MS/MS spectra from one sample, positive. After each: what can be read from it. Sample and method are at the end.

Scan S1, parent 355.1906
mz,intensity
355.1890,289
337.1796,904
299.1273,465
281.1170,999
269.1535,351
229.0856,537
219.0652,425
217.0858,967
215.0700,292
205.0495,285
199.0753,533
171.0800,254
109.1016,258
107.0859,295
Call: No annotation. Eluted at 3.2 min.

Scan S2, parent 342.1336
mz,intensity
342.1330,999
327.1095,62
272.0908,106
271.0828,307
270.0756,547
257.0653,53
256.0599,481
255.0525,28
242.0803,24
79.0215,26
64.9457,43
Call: No confident match or formula. Eluted at 3.4 min.

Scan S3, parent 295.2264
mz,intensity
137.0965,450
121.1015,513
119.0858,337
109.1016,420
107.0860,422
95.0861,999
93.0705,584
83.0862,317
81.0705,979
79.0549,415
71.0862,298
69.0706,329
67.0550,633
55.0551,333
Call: Lipid FA 18:3;O (C18H30O3, [M+H]+), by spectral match. Only the carbons, unsaturation and extra oxygens of the chain are known. Class: fatty acid. Eluted at 4.5 min.
Fragment ions: 55.0551 = C4H7+ | 67.0550 = C5H7+ | 69.0706 = C5H9+ | 71.0862 = C5H11+ | 79.0549 = C6H7+ | 81.0705 = C6H9+ | 83.0862 = C6H11+ | 93.0705 = C7H9+ | 95.0861 = C7H11+ | 107.0860 = C8H11+ | 109.1016 = C8H13+ | 119.0858 = C9H11+ | 137.0965 = C9H13O+

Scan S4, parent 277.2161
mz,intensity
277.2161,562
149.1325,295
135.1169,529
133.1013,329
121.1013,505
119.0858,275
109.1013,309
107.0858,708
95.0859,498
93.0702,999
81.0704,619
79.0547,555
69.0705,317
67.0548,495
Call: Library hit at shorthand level: FA 18:4 | C18H28O2 | [M+H]+. Double-bond position and branching are not determined. Eluted at 4.9 min.
Fragment ions: 67.0548 = C5H7+ | 69.0705 = C5H9+ | 79.0547 = C6H7+ | 81.0704 = C6H9+ | 93.0702 = C7H9+ | 95.0859 = C7H11+ | 107.0858 = C8H11+ | 109.1013 = C8H13+ | 119.0858 = C9H11+ | 133.1013 = C10H13+ | 135.1169 = C10H15+ | 149.1325 = C11H17+ | 277.2161 = precursor

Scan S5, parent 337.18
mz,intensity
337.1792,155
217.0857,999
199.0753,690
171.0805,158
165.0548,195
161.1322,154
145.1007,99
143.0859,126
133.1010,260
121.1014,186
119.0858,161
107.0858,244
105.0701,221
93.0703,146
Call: Not annotated. Eluted at 5.0 min.

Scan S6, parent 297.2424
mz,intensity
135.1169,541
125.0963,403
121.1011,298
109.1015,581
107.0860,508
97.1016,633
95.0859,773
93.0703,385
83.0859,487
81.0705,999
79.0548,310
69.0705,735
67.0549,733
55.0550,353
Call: C18H32O3, seen as [M+H]+: FA 18:2;O. (fatty acid). Eluted at 5.3 min.
Fragment ions: 55.0550 = C4H7+ | 67.0549 = C5H7+ | 69.0705 = C5H9+ | 79.0548 = C6H7+ | 81.0705 = C6H9+ | 83.0859 = C6H11+ | 93.0703 = C7H9+ | 95.0859 = C7H11+ | 97.1016 = C7H13+ | 107.0860 = C8H11+ | 109.1015 = C8H13+ | 125.0963 = C8H13O+ | 135.1169 = C10H15+

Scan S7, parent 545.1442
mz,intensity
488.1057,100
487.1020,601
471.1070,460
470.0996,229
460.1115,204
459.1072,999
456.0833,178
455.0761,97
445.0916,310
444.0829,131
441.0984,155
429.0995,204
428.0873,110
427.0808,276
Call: No annotation. Eluted at 5.5 min.

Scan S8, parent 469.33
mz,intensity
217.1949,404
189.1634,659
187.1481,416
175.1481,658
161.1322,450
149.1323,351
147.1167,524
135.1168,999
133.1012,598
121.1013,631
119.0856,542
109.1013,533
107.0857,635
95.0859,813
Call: Level 3: C30H44O4 | [M+H]+ | CC12CCC(=O)C(C)(C)C1CCC1(C)C2C(=O)CC2=C3CC(C)(C(=O)O)CCC3(C)CCC21C or isomer. Eluted at 6.4 min.
Fragment ions: 95.0859 = C7H11+ | 107.0857 = C8H11+ | 109.1013 = C8H13+ | 119.0856 = C9H11+ | 133.1012 = C10H13+ | 135.1168 = C10H15+ | 147.1167 = C11H15+ | 149.1323 = C11H17+ | 161.1322 = C12H17+ | 175.1481 = C13H19+ | 187.1481 = C14H19+ | 189.1634 = C14H21+

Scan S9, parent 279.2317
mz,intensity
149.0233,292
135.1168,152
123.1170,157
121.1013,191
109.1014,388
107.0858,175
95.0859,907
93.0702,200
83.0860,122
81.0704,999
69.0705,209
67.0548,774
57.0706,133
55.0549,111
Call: FA 18:2;O, C18H32O3, [M+H-H2O]+ (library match). Eluted at 6.5 min.
Fragment ions: 55.0549 = C4H7+ | 57.0706 = C4H9+ | 67.0548 = C5H7+ | 69.0705 = C5H9+ | 81.0704 = C6H9+ | 83.0860 = C6H11+ | 93.0702 = C7H9+ | 95.0859 = C7H11+ | 107.0858 = C8H11+ | 109.1014 = C8H13+ | 123.1170 = C9H15+ | 135.1168 = C10H15+

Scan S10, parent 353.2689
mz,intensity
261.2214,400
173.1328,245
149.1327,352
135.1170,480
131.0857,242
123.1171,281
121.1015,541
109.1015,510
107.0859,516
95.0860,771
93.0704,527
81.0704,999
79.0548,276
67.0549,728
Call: C21H36O4, seen as [M+H]+: MG 18:3. Double-bond position and branching are not determined. (monoacylglycerol). Eluted at 6.5 min.
Fragment ions: 67.0549 = C5H7+ | 79.0548 = C6H7+ | 81.0704 = C6H9+ | 93.0704 = C7H9+ | 95.0860 = C7H11+ | 107.0859 = C8H11+ | 109.1015 = C8H13+ | 123.1171 = C9H15+ | 131.0857 = C10H11+ | 135.1170 = C10H15+ | 149.1327 = C11H17+ | 173.1328 = C13H17+ | 261.2214 = C18H29O+ loss of C3H8O3

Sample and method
Sample origin: Euphorbiaceae
Mass spectrometer: Q-Exactive Plus
Preparation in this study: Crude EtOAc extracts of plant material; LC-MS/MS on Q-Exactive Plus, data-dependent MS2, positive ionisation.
Extract: ethyl acetate
Setting: New Caledonia
Method: Q-Exactive Plus, ddMS2, positive mode
Material: plant crude extract
Project: New Caledonian Euphorbiaceae part2
